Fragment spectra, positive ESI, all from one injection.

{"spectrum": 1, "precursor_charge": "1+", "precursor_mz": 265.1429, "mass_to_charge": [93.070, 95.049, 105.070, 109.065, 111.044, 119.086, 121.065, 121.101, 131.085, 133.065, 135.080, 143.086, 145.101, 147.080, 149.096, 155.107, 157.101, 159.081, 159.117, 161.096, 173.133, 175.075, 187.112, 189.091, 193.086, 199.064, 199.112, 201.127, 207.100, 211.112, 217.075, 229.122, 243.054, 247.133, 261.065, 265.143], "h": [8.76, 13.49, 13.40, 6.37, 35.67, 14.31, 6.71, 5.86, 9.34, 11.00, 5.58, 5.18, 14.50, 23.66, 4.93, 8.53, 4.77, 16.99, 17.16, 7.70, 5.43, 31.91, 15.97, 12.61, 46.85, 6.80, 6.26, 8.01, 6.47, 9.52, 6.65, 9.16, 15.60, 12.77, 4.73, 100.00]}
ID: Peaks explained: 193.086 C11H13O3+, 175.075 C11H11O2+, 159.117 C12H15+, 159.081 C11H11O+, 147.080 C10H11O+, 111.044 C6H7O2+. Ion formula C15H21O4+; adduct and structure open. Elutes at 2.1 min.

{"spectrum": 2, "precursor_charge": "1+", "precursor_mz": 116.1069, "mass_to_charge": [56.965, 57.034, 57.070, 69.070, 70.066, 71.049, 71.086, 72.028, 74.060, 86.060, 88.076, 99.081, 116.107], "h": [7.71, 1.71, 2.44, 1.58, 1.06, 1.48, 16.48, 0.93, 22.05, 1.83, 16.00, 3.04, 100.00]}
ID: Peaks explained: 99.081 C6H11O+, 88.076 C4H10NO+, 74.060 C3H8NO+, 71.086 C5H11+. Ion formula C6H14NO+; adduct and structure open. Elutes at 2.1 min.

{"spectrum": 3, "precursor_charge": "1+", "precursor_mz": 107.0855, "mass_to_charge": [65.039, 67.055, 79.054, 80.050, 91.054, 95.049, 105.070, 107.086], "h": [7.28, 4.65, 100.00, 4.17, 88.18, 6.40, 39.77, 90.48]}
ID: Assigned ions: 91.054 C7H7+, 79.054 C6H7+, 67.055 C5H7+, 65.039 C5H5+. Ion formula C8H11+; adduct and structure open. Elutes at 2.1 min.

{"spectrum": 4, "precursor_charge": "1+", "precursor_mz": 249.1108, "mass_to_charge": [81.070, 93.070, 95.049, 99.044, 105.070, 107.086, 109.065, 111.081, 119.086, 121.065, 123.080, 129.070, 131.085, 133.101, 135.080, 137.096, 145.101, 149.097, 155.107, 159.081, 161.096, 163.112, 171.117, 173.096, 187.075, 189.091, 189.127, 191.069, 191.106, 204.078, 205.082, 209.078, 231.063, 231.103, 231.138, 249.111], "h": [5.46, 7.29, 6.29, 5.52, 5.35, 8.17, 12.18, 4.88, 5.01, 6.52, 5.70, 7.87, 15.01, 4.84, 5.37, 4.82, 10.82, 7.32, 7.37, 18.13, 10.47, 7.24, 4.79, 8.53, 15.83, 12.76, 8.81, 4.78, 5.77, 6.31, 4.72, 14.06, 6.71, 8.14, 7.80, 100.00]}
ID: Fragment formulas: 187.075 C12H11O2+, 159.081 C11H11O+. Ion formula C14H17O4+; adduct and structure open. Elutes at 2.0 min.

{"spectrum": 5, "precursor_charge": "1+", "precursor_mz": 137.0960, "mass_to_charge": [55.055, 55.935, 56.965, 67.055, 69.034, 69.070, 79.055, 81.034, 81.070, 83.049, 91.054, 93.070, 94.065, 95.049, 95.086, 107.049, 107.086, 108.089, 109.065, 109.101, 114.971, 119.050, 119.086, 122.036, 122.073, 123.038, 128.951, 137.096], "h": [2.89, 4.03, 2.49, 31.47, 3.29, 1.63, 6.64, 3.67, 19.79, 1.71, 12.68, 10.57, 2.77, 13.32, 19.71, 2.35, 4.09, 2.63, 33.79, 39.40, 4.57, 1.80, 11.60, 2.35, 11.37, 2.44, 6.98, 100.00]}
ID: Main product ions: 109.101 C8H13+, 109.065 C7H9O+, 95.086 C7H11+, 95.049 C6H7O+, 81.070 C6H9+, 67.055 C5H7+. Ion formula C9H13O+; adduct and structure open. Elutes at 2.1 min.

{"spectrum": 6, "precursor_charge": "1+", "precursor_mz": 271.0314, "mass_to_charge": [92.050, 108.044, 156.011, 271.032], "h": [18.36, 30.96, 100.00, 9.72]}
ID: Main product ions: 156.011 C6H6NO2S+, 108.044 C6H6NO+. Level 2: sulfamethizole | C9H10N4O2S2 | [M+H]+ | Cc1nnc(NS(=O)(=O)c2ccc(N)cc2)s1 Regioisomers cannot be ruled out by MS2. Elutes at 2.1 min.

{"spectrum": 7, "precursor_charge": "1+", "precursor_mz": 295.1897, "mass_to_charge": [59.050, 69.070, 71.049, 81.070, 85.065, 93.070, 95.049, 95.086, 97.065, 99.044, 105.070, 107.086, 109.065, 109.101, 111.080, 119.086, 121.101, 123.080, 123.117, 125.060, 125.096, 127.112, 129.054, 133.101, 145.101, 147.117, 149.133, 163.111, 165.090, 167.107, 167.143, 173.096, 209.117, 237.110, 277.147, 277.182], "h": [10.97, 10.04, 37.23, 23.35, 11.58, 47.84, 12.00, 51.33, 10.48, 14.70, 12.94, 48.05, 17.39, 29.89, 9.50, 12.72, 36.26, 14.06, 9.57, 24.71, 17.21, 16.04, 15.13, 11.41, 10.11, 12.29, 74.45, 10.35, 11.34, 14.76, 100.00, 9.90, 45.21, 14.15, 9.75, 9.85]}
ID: Fragment formulas: 167.143 C11H19O+, 149.133 C11H17+, 107.086 C8H11+, 95.086 C7H11+. C17H27O4+; most likely C17H26O4 as [M+H]+. No structure assigned. Elutes at 2.0 min.

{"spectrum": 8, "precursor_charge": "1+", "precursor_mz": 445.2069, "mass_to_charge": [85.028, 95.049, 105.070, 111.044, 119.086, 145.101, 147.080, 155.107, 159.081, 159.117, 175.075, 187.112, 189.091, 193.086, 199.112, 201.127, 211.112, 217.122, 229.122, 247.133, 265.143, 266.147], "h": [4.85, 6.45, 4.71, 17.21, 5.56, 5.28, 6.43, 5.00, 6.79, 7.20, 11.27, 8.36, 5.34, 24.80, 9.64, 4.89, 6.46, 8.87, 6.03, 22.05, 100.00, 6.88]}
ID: The precursor loses C6H12O6 (a hexose) to 265.143. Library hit: CC(C=CC1(O)C2(C)COC1(C)CC(OC1OC(CO)C(O)C(O)C1O)C2)=CC(=O)O; C21H32O10; [M+H]+. No standard was run, so an isomer is possible. Elutes at 2.1 min.

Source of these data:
Organism: Homo sapiens
MS platform: Q Exactive
Study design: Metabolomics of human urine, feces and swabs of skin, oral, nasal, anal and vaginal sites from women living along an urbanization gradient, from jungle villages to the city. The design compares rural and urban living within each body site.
Clinical group: healthy
Material: oral cavity
Method: C18 positive ESI, Q Exactive
Extract: ethanol-water (9:1)
Dataset: Amerindians UrbanizationGradient
